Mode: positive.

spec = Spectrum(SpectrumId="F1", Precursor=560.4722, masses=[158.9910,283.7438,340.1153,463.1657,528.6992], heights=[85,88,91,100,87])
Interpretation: Unknown. Elutes at 8.0 min. CE 35.

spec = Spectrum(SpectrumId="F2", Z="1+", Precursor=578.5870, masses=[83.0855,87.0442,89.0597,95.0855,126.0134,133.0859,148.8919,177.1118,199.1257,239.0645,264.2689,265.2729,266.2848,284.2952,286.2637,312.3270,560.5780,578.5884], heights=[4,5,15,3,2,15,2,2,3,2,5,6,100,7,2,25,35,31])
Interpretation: Composition C38H76NO2+; not identified further. Estimated probability 1.00. Elutes at 9.3 min. CE 35.
Assigned peaks: 578.5884: C38H76NO2+ precursor; 560.5780: C38H74NO+ (loss of H2O); 312.3270: C20H42NO+; 284.2952: C18H38NO+; 266.2848: C18H36N+; 264.2689: C18H34N+; 87.0442: C4H7O2+
Possible structures for C38H75NO2 [M+H]+ (probability): 24% N-[(E,2S,3R)-3-hydroxyoctadec-4-en-2-yl]icosanamide, CCCCCCCCCCCCCC=CC(O)C(C)NC(=O)CCCCCCCCCCCCCCCCCCC; 76% not listed

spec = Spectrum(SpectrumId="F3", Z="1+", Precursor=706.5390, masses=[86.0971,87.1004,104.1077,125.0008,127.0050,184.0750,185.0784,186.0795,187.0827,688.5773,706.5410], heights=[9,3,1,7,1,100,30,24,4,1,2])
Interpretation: Likely formula C38H76NO8P ([M+H]+, ion C38H77NO8P+). Estimated probability 0.95. Elutes at 6.4 min. CE 35.
Assigned peaks: 706.5410: C38H77NO8P+ precursor; 184.0750: C12H10NO+; 86.0971: C5H12N+

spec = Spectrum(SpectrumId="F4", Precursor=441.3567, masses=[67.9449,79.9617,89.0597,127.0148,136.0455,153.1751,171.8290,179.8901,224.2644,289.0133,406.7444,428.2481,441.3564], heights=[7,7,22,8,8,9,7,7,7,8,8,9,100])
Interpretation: No annotation. Elutes at 4.0 min. CE 35.

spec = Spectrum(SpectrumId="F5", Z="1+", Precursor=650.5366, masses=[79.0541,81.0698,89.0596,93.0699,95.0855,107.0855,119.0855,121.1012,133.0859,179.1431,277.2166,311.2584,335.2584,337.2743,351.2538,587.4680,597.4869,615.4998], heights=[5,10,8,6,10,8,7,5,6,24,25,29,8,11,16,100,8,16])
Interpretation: Likely formula C39H68O6 ([M+NH4]+, ion C39H72NO6+). Estimated probability 0.74. Elutes at 4.6 min. CE 35.
Assigned peaks: 615.4998: C39H67O5+ (loss of H2O + NH3); 597.4869: C39H65O4+ (loss of 2 H2O + NH3); 587.4680: C37H63O5+ (loss of C2H9NO); 351.2538: C21H35O4+; 337.2743: C21H37O3+; 335.2584: C21H35O3+; 311.2584: C19H35O3+; 277.2166: C18H29O2+; 179.1431: C12H19O+; 119.0855: C9H11+; 107.0855: C8H11+; 95.0855: C7H11+; 93.0699: C7H9+; 81.0698: C6H9+; 79.0541: C6H7+

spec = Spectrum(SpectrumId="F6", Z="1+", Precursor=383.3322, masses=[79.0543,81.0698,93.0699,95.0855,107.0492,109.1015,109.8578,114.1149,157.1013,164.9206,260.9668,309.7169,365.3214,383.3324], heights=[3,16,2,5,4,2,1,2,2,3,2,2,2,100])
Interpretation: Composition C27H43O+; not identified further. Estimated probability 1.00. Elutes at 4.8 min. CE 35.
Assigned peaks: 383.3324: C27H43O+ precursor; 365.3214: C27H41+ (loss of H2O); 157.1013: C12H13+; 109.1015: C8H13+; 107.0492: C7H7O+; 95.0855: C7H11+; 93.0699: C7H9+; 81.0698: C6H9+; 79.0543: C6H7+

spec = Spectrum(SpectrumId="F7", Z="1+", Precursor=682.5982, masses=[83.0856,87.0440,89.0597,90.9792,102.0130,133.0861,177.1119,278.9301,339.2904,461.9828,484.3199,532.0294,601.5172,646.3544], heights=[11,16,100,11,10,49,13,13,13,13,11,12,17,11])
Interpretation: Composition C41H80NO6+; not identified further. Estimated probability 0.97. Elutes at 6.3 min. CE 35.
Assigned peaks: 601.5172: C39H69O4+ (loss of C2H11NO2); 339.2904: C21H39O3+; 87.0440: C4H7O2+; 83.0856: C6H11+

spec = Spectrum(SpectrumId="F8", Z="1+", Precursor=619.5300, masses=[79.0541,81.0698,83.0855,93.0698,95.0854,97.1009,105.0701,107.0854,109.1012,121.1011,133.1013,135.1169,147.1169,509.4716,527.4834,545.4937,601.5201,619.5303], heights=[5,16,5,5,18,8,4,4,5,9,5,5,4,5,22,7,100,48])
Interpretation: Composition C39H71O5+; not identified further. Estimated probability 0.96. Elutes at 6.4 min. CE 35.
Assigned peaks: 619.5303: C39H71O5+ precursor; 601.5201: C39H69O4+ (loss of H2O); 545.4937: C36H65O3+ (loss of C3H6O2); 527.4834: C36H63O2+ (loss of C3H8O3); 509.4716: C36H61O+; 147.1169: C11H15+; 109.1012: C8H13+; 107.0854: C8H11+; 105.0701: C8H9+; 97.1009: C7H13+; 95.0854: C7H11+; 93.0698: C7H9+; 83.0855: C6H11+; 81.0698: C6H9+; 79.0541: C6H7+

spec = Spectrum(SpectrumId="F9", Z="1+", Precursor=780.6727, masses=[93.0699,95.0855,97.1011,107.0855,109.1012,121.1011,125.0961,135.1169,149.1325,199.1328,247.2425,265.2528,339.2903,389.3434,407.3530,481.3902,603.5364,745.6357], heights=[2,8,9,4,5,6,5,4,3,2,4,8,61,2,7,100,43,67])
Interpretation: Likely formula C47H86O7 ([M+NH4]+, ion C47H90NO7+). Estimated probability 0.98. Elutes at 9.2 min. CE 35.
Assigned peaks: 745.6357: C47H85O6+ (loss of H2O + NH3); 603.5364: C39H71O4+; 481.3902: C29H53O5+; 407.3530: C26H47O3+; 339.2903: C21H39O3+; 265.2528: C18H33O+; 125.0961: C8H13O+; 109.1012: C8H13+; 107.0855: C8H11+; 97.1011: C7H13+; 95.0855: C7H11+

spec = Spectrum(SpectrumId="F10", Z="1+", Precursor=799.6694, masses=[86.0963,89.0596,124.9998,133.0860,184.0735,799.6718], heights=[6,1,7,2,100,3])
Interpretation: Level 3: SM 41:2;O2 | C46H91N2O6P | [M+H]+. Elutes at 8.6 min. CE 35.
Assigned peaks: 799.6718: C46H92N2O6P+ precursor; 184.0735: C5H15NO4P+; 124.9998: C2H6O4P+; 86.0963: C5H12N+

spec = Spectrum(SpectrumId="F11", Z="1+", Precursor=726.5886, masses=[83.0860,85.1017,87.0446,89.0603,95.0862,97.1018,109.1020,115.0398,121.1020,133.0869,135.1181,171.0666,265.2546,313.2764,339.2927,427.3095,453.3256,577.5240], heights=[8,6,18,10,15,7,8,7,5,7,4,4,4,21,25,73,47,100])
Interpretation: Composition C42H80NO8+; not identified further. Class: Glycerolipids. Estimated probability 0.93. Elutes at 8.8 min. CE 35.
Assigned peaks: 577.5240: C40H67NO+•; 339.2927: C24H37N+•; 313.2764: C22H35N+•; 115.0398: C5H7O3+; 109.1020: C8H13+; 97.1018: C7H13+; 95.0862: C7H11+; 87.0446: C4H7O2+; 85.1017: C6H13+; 83.0860: C6H11+

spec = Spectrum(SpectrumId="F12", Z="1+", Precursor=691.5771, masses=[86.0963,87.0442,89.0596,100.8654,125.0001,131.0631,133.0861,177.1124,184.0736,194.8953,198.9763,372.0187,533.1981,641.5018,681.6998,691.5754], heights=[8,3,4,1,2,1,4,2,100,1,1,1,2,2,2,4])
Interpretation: Likely formula C38H79N2O6P ([M+H]+, ion C38H80N2O6P+). Estimated probability 0.92. Elutes at 6.3 min. CE 35.
Assigned peaks: 691.5754: C38H80N2O6P+ precursor; 184.0736: C5H15NO4P+; 86.0963: C5H12N+

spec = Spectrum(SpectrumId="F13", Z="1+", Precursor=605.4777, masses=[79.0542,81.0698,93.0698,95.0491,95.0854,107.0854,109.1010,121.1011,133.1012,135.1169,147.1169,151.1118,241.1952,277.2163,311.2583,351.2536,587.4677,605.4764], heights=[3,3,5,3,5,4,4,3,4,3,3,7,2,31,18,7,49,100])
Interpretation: Composition C37H65O6+; not identified further. Class: Glycerolipids. Estimated probability 0.97. Elutes at 4.8 min. CE 35.
Assigned peaks: 605.4764: C37H65O6+ precursor; 587.4677: C37H63O5+ (loss of H2O); 351.2536: C21H35O4+; 311.2583: C19H35O3+; 277.2163: C18H29O2+; 241.1952: C18H25+; 151.1118: C10H15O+; 147.1169: C11H15+; 109.1010: C8H13+; 107.0854: C8H11+; 95.0854: C7H11+; 95.0491: C6H7O+; 93.0698: C7H9+; 81.0698: C6H9+; 79.0542: C6H7+

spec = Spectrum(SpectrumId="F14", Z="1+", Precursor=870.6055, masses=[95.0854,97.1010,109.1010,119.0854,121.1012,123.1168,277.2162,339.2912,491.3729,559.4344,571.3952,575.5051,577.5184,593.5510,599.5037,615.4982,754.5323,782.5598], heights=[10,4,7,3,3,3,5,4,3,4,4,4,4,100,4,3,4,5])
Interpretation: PI 35:0, C44H85O13P, [M+NH4]+; phosphatidylinositol by its class-specific fragments. Elutes at 7.2 min. CE 35.
Assigned peaks: 593.5510: C38H73O4+; 571.3952: C28H60O9P+; 277.2162: C18H29O2+; 109.1010: C8H13+; 95.0854: C7H11+

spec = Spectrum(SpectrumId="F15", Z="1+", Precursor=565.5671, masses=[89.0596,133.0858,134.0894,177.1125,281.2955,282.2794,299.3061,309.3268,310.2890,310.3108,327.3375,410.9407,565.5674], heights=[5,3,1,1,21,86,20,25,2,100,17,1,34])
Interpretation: Composition C36H73N2O2+; not identified further. Class: Fatty Acyls. Estimated probability 1.00. Elutes at 8.9 min. CE 35.
Assigned peaks: 565.5674: C36H73N2O2+ precursor; 327.3375: C20H43N2O+; 310.3108: C20H40NO+; 309.3268: C20H41N2+; 299.3061: C18H39N2O+; 282.2794: C18H36NO+; 281.2955: C18H37N2+

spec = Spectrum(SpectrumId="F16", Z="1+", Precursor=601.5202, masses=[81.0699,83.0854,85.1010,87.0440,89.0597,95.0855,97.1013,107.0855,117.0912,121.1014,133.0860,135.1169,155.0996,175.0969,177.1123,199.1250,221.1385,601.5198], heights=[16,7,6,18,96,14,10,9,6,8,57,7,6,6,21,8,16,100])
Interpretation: Composition C39H69O4+; not identified further. This ion alone may not settle the call. Estimated probability 0.93. Elutes at 8.6 min. CE 35.
Assigned peaks: 601.5198: C39H69O4+ precursor; 175.0969: C8H15O4+; 117.0912: C6H13O2+; 107.0855: C8H11+; 97.1013: C7H13+; 95.0855: C7H11+; 87.0440: C4H7O2+; 85.1010: C6H13+; 83.0854: C6H11+; 81.0699: C6H9+

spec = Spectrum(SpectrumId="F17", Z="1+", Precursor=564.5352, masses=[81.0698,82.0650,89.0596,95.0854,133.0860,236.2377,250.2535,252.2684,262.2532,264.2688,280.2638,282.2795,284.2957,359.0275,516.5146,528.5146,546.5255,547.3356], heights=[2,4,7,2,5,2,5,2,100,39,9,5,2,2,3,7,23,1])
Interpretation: Fragments are those of a ceramide. Mass fits Cer 36:2;O2, C36H69NO3, as [M+H]+. Elutes at 7.9 min. CE 35.
Assigned peaks: 546.5255: C36H68NO2+ (loss of H2O); 528.5146: C36H66NO+ (loss of 2 H2O); 282.2795: C18H36NO+; 280.2638: C18H34NO+; 264.2688: C18H34N+; 262.2532: C18H32N+; 250.2535: C17H32N+; 82.0650: C5H8N+

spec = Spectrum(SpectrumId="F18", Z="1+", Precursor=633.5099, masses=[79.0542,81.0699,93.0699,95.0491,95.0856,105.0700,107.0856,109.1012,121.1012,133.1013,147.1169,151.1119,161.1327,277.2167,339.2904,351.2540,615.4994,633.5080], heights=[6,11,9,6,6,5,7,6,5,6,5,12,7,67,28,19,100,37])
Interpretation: Composition C39H69O6+; not identified further. Estimated probability 0.99. Elutes at 6.0 min. CE 35.
Assigned peaks: 633.5080: C39H69O6+ precursor; 615.4994: C39H67O5+ (loss of H2O); 351.2540: C21H35O4+; 339.2904: C21H39O3+; 277.2167: C18H29O2+; 161.1327: C12H17+; 151.1119: C10H15O+; 147.1169: C11H15+; 109.1012: C8H13+; 107.0856: C8H11+; 105.0700: C8H9+; 95.0856: C7H11+; 95.0491: C6H7O+; 93.0699: C7H9+; 81.0699: C6H9+; 79.0542: C6H7+

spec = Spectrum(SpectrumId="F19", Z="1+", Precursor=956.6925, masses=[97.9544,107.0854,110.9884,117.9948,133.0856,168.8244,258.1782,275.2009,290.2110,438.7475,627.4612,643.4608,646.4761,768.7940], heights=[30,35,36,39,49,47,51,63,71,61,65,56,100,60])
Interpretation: No confident match or formula. Elutes at 4.2 min. CE 35.

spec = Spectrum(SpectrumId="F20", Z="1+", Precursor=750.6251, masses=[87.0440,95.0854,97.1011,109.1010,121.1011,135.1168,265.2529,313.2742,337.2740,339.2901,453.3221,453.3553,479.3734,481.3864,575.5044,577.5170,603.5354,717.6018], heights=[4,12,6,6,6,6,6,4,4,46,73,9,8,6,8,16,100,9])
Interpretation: Composition C45H84NO7+; not identified further. Class: Glycerolipids. Estimated probability 0.92. Elutes at 8.7 min. CE 35.
Assigned peaks: 603.5354: C39H71O4+; 577.5170: C37H69O4+; 575.5044: C37H67O4+; 479.3734: C29H51O5+; 453.3553: C27H49O5+; 453.3221: C26H45O6+; 339.2901: C21H39O3+; 337.2740: C21H37O3+; 313.2742: C19H37O3+; 265.2529: C18H33O+; 109.1010: C8H13+; 97.1011: C7H13+; 95.0854: C7H11+; 87.0440: C4H7O2+

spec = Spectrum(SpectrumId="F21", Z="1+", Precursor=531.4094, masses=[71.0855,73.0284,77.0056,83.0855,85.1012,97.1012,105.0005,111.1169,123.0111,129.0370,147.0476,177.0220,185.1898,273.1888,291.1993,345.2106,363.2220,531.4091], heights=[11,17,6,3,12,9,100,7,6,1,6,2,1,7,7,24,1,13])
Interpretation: Composition C30H59O5S+; not identified further. Estimated probability 1.00. Elutes at 5.7 min. CE 35.
Assigned peaks: 531.4091: C30H59O5S+ precursor; 345.2106: C18H33O4S+; 291.1993: C15H31O3S+; 273.1888: C15H29O2S+; 147.0476: C6H11O2S+; 123.0111: C3H7O3S+; 111.1169: C8H15+; 105.0005: C3H5O2S+; 97.1012: C7H13+; 85.1012: C6H13+; 77.0056: C2H5OS+; 73.0284: C3H5O2+; 71.0855: C5H11+

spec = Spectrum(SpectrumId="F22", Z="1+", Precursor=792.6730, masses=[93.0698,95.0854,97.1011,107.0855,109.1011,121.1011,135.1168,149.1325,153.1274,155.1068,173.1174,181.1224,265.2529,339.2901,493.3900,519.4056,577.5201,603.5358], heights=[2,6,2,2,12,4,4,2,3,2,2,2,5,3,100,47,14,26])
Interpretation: Ion formula probably C48H90NO7+. Elutes at 9.5 min. CE 35.
Assigned peaks: 603.5358: C39H71O4+; 577.5201: C37H69O4+; 519.4056: C32H55O5+; 493.3900: C30H53O5+; 265.2529: C18H33O+; 109.1011: C8H13+; 95.0854: C7H11+

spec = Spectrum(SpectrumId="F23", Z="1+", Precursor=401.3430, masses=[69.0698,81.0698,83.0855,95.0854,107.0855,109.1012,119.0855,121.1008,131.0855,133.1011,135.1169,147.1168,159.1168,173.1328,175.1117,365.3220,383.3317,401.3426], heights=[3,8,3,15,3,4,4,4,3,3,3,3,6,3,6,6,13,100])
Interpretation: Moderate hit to 7-Oxocholesterol, C1CC2(C)C(=CC(=O)C3C2CCC2(C)C(C(C)CCCC(C)C)CCC32)CC1O; C27H44O2 as [M+H]+. The formula is firmer than the structure. Elutes at 3.9 min. CE 35.
Assigned peaks: 401.3426: C27H45O2+ precursor; 383.3317: C27H43O+ (loss of H2O); 175.1117: C12H15O+; 173.1328: C13H17+; 159.1168: C12H15+; 147.1168: C11H15+; 131.0855: C10H11+; 119.0855: C9H11+; 109.1012: C8H13+; 107.0855: C8H11+; 95.0854: C7H11+; 83.0855: C6H11+; 81.0698: C6H9+; 69.0698: C5H9+

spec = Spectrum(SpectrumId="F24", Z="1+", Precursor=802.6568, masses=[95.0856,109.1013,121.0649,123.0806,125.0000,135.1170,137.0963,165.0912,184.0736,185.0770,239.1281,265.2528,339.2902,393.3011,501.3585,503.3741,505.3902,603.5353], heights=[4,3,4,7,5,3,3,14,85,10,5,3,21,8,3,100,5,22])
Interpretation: No confident match or formula. Elutes at 9.3 min. CE 35.

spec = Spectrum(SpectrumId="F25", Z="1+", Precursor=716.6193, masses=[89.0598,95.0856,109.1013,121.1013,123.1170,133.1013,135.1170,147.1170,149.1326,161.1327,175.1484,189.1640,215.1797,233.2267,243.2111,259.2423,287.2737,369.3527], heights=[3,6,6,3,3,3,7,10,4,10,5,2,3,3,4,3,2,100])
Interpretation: Level 4: C45H78O5 | [M+NH4]+. Elutes at 8.6 min. CE 35.
Assigned peaks: 369.3527: C27H45+; 243.2111: C18H27+; 175.1484: C13H19+; 161.1327: C12H17+; 149.1326: C11H17+; 147.1170: C11H15+; 109.1013: C8H13+; 95.0856: C7H11+

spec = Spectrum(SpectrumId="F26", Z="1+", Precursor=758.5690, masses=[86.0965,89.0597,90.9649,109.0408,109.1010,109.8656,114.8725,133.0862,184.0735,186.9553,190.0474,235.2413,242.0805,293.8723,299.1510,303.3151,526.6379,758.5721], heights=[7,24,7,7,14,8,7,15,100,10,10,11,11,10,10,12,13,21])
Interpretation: [M+H]+ of PC 34:2, C42H80NO8P. Estimated probability 0.92. Elutes at 4.1 min. CE 35.
Assigned peaks: 758.5721: C42H81NO8P+ precursor; 242.0805: C14H12NO3+; 235.2413: C17H31+; 190.0474: C3H13NO6P+; 184.0735: C5H15NO4P+; 109.1010: C8H13+; 86.0965: C5H12N+

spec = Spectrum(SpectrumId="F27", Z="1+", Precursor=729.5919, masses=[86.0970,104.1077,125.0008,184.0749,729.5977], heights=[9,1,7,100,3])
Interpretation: Likely formula C41H81N2O6P ([M+H]+, ion C41H82N2O6P+). Estimated probability 0.96. Elutes at 6.6 min. CE 35.
Assigned peaks: 729.5977: C41H82N2O6P+ precursor; 184.0749: C12H10NO+; 125.0008: C2H6O4P+; 86.0970: C5H12N+

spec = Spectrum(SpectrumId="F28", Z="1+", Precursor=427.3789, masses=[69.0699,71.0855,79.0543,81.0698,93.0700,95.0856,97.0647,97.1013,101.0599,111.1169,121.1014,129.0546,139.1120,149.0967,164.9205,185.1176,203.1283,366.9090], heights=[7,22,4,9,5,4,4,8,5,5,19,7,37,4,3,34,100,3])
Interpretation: Likely formula C26H50O4 ([M+H]+, ion C26H51O4+). Estimated probability 0.96. Elutes at 5.4 min. CE 35.
Assigned peaks: 203.1283: C10H19O4+; 185.1176: C10H17O3+; 139.1120: C9H15O+; 129.0546: C6H9O3+; 111.1169: C8H15+; 101.0599: C5H9O2+; 97.1013: C7H13+; 95.0856: C7H11+; 93.0700: C7H9+; 81.0698: C6H9+; 71.0855: C5H11+; 69.0699: C5H9+
Possible structures for C26H50O4 [M+H]+ (probability): 11% bis (2ethylhexyl) sebacate, CCCCC(CC)COC(=O)CCCCCCCCC(=O)OCC(CC)CCCC; 8% Dioctyl sebacate, CCCCCCCCOC(=O)CCCCCCCCC(=O)OCCCCCCCC; 81% not listed

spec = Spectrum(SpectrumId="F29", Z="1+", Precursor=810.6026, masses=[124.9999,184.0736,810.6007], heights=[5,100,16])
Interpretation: Likely formula C46H84NO8P ([M+H]+, ion C46H85NO8P+). Estimated probability 0.96. Elutes at 7.5 min. CE 35.
Assigned peaks: 810.6007: C46H85NO8P+ precursor; 184.0736: C5H15NO4P+; 124.9999: C2H6O4P+

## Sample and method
Organism or sample type: Homo sapiens
Acquired on: Obitrap ID-X Tribrid
Clinical group: deceased body donor
Decomposition stage: Fresh
Time: 2-10 days (fresh, pre-placement)
Material: tibial bone
Method: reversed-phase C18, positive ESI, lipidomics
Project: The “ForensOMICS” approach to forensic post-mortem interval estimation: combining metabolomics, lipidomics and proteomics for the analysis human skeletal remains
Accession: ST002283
